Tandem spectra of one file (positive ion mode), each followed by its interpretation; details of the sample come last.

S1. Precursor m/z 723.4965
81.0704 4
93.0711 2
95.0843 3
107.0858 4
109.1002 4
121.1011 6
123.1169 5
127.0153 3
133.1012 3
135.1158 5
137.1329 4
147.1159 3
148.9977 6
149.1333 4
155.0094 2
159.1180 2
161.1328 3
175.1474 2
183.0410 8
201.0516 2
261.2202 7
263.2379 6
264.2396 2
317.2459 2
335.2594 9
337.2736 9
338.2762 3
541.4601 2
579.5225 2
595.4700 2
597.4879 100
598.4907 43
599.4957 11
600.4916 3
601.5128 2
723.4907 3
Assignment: C41H72O8P+; most likely C41H71O8P as [M+H]+. No structure assigned. RT 650 s.
Ranked candidates for C41H71O8P [M+H]+: 0.47 CCC=CCC=CCC=CCCCCCCCC(=O)OC(COC(=O)CCCCCCCC=CCC=CCCCCC)COP(=O)(O)OCC; 0.53 not listed
Peak assignments: 723.4907 = C41H72O8P+ precursor; 597.4879 = C39H65O4+ (loss of C2H7O4P); 337.2736 = C21H37O3+; 261.2202 = C18H29O+; 183.0410 = C5H12O5P+; 135.1158 = C10H15+; 123.1169 = C9H15+; 121.1011 = C9H13+; 109.1002 = C8H13+; 107.0858 = C8H11+

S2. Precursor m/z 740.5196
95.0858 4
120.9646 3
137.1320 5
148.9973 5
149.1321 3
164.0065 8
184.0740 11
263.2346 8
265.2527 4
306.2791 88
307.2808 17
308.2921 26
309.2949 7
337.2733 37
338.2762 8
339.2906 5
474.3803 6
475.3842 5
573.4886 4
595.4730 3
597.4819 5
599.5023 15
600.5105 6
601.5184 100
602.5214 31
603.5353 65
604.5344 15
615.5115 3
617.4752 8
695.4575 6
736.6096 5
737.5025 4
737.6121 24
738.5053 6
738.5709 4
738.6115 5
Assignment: The ion is C41H75NO8P+. Likely class: Glycerophospholipids. RT 572 s.
Peak assignments: 603.5353 = C39H71O4+ (loss of C2H4NO4P); 601.5184 = C39H69O4+ (loss of C2H6NO4P); 600.5105 = C35H71NO4P+ (loss of C6H4O4); 599.5023 = C39H67O4+ (loss of C2H8NO4P); 337.2733 = C21H37O3+; 306.2791 = C20H36NO+; 184.0740 = C5H15NO4P+; 137.1320 = C10H17+; 95.0858 = C7H11+

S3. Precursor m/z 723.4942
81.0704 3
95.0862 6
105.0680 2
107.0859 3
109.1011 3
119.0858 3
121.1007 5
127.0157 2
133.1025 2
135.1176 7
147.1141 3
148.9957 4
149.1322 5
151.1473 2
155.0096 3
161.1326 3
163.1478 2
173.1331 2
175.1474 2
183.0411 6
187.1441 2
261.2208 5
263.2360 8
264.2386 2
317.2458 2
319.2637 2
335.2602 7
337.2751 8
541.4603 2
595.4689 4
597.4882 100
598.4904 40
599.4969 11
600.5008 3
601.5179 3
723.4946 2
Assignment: C41H72O8P+; most likely C41H71O8P as [M+H]+. No structure assigned. RT 617 s.
Ranked candidates for C41H71O8P [M+H]+: 0.47 CCC=CCC=CCC=CCCCCCCCC(=O)OC(COC(=O)CCCCCCCC=CCC=CCCCCC)COP(=O)(O)OCC; 0.53 not listed
Peak assignments: 723.4946 = C41H72O8P+ precursor; 597.4882 = C39H65O4+ (loss of C2H7O4P); 263.2360 = C18H31O+; 261.2208 = C18H29O+; 183.0411 = C5H12O5P+; 149.1322 = C11H17+; 121.1007 = C9H13+; 95.0862 = C7H11+

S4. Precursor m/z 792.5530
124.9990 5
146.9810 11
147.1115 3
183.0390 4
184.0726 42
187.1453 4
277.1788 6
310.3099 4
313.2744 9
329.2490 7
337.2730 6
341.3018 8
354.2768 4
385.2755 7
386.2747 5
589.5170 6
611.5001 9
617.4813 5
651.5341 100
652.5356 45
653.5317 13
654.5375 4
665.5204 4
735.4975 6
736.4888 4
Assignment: The ion is C45H79NO8P+. RT 605 s.
Peak assignments: 736.4888 = C41H71NO8P+ (loss of C4H8); 651.5341 = C43H71O4+ (loss of C2H8NO4P); 611.5001 = C33H72O7P+ (loss of C12H7NO); 589.5170 = C38H69O4+; 354.2768 = C17H41NO4P+; 337.2730 = C21H37O3+; 313.2744 = C19H37O3+; 277.1788 = C17H25O3+; 184.0726 = C5H15NO4P+; 124.9990 = C2H6O4P+

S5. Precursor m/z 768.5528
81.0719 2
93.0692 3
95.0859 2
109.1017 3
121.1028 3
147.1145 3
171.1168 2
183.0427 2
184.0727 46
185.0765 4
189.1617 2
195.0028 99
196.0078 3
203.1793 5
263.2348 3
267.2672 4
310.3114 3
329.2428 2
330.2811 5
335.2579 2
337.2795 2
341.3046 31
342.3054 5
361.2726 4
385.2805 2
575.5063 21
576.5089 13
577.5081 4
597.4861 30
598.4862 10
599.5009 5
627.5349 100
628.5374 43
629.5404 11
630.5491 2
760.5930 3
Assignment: The ion is C43H79NO8P+. RT 626 s.
Peak assignments: 627.5349 = C41H71O4+ (loss of C2H8NO4P); 599.5009 = C39H67O4+ (loss of C4H12NO4P); 576.5089 = C33H71NO4P+ (loss of C10H8O4); 575.5063 = C40H65NO+•; 361.2726 = C23H37O3+; 341.3046 = C21H41O3+; 203.1793 = C15H23+; 184.0727 = C5H15NO4P+

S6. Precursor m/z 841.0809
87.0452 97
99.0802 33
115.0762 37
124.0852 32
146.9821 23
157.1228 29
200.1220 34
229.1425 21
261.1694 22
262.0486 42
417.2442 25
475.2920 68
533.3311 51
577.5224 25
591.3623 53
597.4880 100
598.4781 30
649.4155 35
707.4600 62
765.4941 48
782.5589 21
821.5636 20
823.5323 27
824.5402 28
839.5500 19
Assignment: Unknown. RT 650 s.

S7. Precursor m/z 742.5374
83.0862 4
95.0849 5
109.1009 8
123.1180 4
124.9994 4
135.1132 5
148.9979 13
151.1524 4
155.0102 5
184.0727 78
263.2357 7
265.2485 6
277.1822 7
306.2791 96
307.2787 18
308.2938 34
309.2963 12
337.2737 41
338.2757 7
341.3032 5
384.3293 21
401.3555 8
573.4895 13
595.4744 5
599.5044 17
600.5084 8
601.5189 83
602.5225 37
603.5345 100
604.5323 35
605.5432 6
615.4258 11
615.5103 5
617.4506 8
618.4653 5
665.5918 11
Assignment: The ion is C41H77NO8P+. Likely class: Glycerophospholipids. RT 577 s.
Peak assignments: 615.5103 = C36H72O5P+ (loss of C5H5NO3); 615.4258 = C33H62NO7P+•; 603.5345 = C39H71O4+ (loss of C2H6NO4P); 601.5189 = C39H69O4+ (loss of C2H8NO4P); 599.5044 = C39H67O4+ (loss of C2H10NO4P); 573.4895 = C40H63NO+•; 337.2737 = C21H37O3+; 308.2938 = C20H38NO+; 306.2791 = C20H36NO+; 263.2357 = C18H31O+; 184.0727 = C5H15NO4P+; 155.0102 = C3H8O5P+; 124.9994 = C2H6O4P+; 109.1009 = C8H13+; 95.0849 = C7H11+; 83.0862 = C6H11+

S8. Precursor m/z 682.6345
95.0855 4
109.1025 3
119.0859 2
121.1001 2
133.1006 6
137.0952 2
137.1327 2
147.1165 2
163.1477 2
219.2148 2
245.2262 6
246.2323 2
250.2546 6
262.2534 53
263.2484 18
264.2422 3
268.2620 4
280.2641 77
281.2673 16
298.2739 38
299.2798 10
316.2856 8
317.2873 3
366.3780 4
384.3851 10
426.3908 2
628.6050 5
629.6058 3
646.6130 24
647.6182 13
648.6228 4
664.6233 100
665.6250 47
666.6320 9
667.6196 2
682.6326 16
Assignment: C42H84NO5+; most likely C42H83NO5 as [M+H]+. No structure assigned. Likely class: Sphingolipids. RT 606 s.
Peak assignments: 682.6326 = C42H84NO5+ precursor; 664.6233 = C42H82NO4+ (loss of H2O); 646.6130 = C42H80NO3+ (loss of 2 H2O); 298.2739 = C18H36NO2+; 280.2641 = C18H34NO+; 262.2534 = C18H32N+; 245.2262 = C18H29+; 133.1006 = C10H13+

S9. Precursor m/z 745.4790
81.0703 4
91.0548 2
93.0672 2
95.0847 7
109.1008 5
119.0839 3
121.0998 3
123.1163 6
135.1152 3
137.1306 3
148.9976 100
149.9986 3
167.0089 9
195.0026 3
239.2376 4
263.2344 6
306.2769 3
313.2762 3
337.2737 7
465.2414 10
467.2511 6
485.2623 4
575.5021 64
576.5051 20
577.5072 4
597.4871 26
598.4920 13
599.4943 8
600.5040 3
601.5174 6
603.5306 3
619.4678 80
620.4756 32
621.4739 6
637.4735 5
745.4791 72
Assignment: C41H71NaO8P+; most likely C41H71O8P as [M+Na]+. No structure assigned. RT 647 s.
Ranked candidates for C41H71O8P [M+Na]+: 0.30 CCC=CCC=CCC=CCCCCCCCC(=O)OC(COC(=O)CCCCCCCC=CCC=CCCCCC)COP(=O)(O)OCC; 0.70 not listed
Peak assignments: 745.4791 = C41H71NaO8P+ precursor; 637.4735 = C39H67NaO3P+ (loss of C2H4O5); 597.4871 = C39H65O4+ (loss of C2H6NaO4P); 485.2623 = C23H43NaO7P+; 467.2511 = C23H41NaO6P+; 337.2737 = C21H37O3+; 263.2344 = C16H32NaO+; 239.2376 = C16H31O+; 148.9976 = C2H7NaO4P+; 123.1163 = C9H15+; 109.1008 = C8H13+; 95.0847 = C7H11+

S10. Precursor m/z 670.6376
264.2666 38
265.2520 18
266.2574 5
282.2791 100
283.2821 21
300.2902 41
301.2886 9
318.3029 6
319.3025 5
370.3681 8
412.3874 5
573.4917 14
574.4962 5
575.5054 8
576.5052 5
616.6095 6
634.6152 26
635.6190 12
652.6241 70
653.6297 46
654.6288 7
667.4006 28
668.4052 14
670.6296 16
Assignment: C41H84NO5+; most likely C41H83NO5 as [M+H]+. No structure assigned. RT 632 s.
Peak assignments: 670.6296 = C41H84NO5+ precursor; 652.6241 = C41H82NO4+ (loss of H2O); 370.3681 = C23H48NO2+; 301.2886 = C22H37+; 300.2902 = C18H38NO2+; 282.2791 = C18H36NO+; 265.2520 = C18H33O+

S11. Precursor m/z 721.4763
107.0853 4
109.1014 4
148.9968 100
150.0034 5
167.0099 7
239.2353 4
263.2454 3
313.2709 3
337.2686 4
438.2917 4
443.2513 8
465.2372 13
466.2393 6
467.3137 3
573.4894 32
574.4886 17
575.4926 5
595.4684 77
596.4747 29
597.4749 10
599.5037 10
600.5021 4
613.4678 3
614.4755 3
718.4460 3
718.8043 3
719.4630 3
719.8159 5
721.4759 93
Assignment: C39H71NaO8P+; most likely C39H71O8P as [M+Na]+. No structure assigned. RT 776 s.
Ranked candidates for C39H71O8P [M+Na]+: 0.30 CCC=CCC=CCC=CCCCCCCCC(=O)OC(COC(=O)CCCCCCCCCCCCCCC)COP(=O)(O)OCC; 0.06 CCC=CCC=CCC=CCCCCCCCC(=O)OCC(COP(=O)(O)OCC)OC(=O)CCCCCCCCCCCCCCC (in silico); 0.05 CCCCC=CCCCCCCCC(=O)OCC(COP(=O)(O)OCC)OC(=O)CCCCCCCCCC=CCC=CCCCCC; 0.59 not listed
Peak assignments: 721.4759 = C39H71NaO8P+ precursor; 465.2372 = C23H39NaO6P+; 443.2513 = C21H41NaO6P+; 148.9968 = C2H7NaO4P+

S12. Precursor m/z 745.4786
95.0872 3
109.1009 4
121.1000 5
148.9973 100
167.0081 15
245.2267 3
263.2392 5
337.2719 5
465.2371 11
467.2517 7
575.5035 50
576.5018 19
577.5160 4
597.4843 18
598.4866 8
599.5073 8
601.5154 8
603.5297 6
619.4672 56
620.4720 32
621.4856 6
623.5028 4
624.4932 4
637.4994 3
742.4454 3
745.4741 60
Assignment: C41H71NaO8P+; most likely C41H71O8P as [M+Na]+. No structure assigned. Another ion of the same compound would help confirm this. RT 680 s.
Peak assignments: 745.4741 = C41H71NaO8P+ precursor; 621.4856 = C39H66NaO4+ (loss of C2H5O4P); 597.4843 = C37H66NaO4+ (loss of C4H5O4P); 575.5035 = C37H67O4+ (loss of C4H4NaO4P); 467.2517 = C23H41NaO6P+; 465.2371 = C23H39NaO6P+; 337.2719 = C19H38NaO3+; 167.0081 = C2H9NaO5P+; 148.9973 = C2H7NaO4P+; 121.1000 = C9H13+; 109.1009 = C8H13+

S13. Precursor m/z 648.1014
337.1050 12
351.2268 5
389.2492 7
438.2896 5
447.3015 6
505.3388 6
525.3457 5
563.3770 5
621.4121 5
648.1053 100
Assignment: No confident match or formula. RT 688 s.

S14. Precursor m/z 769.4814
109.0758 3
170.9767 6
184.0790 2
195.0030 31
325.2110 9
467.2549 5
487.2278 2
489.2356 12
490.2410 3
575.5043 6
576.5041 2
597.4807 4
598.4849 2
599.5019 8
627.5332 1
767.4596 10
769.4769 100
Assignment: No annotation. RT 709 s.

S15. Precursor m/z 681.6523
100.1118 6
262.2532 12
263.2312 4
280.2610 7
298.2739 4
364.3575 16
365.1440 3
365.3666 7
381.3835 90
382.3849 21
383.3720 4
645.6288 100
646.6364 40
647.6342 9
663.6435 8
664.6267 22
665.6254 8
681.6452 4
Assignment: C42H85N2O4+; most likely C42H84N2O4 as [M+H]+. No structure assigned. RT 580 s.
Ranked candidates for C42H84N2O4 [M+H]+: 0.51 CCCCCCC(O)CCCCCCCCCCC(=O)NCCCCCCNC(=O)CCCCCCCCCCC(O)CCCCCC; 0.04 CCCCCCCCC(O)CCCCCCCCC(=O)NCCCCCCNC(=O)CCCCCCCCC(O)CCCCCCCC; 0.45 not listed
Peak assignments: 681.6452 = C42H85N2O4+ precursor; 645.6288 = C42H81N2O2+ (loss of 2 H2O); 381.3835 = C24H49N2O+; 364.3575 = C24H46NO+; 298.2739 = C18H36NO2+; 262.2532 = C18H32N+; 100.1118 = C6H14N+

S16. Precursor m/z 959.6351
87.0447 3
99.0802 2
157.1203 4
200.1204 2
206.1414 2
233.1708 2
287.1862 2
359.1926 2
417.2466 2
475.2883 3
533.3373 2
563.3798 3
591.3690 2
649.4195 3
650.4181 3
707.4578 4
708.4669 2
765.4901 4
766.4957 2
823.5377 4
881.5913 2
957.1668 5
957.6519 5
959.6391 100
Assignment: No confident match or formula. RT 691 s.

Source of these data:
Source given for the study: food metagenome
Acquired on: maXis
Preparation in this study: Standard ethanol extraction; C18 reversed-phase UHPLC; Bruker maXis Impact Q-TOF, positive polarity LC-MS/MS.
Sample metadata: treatment: raw; material: green grape; method: C18 RP-UHPLC, positive mode, maXis Impact; extract: ethanol
Title: GFOP - Food - Plate12 fruit vegetable
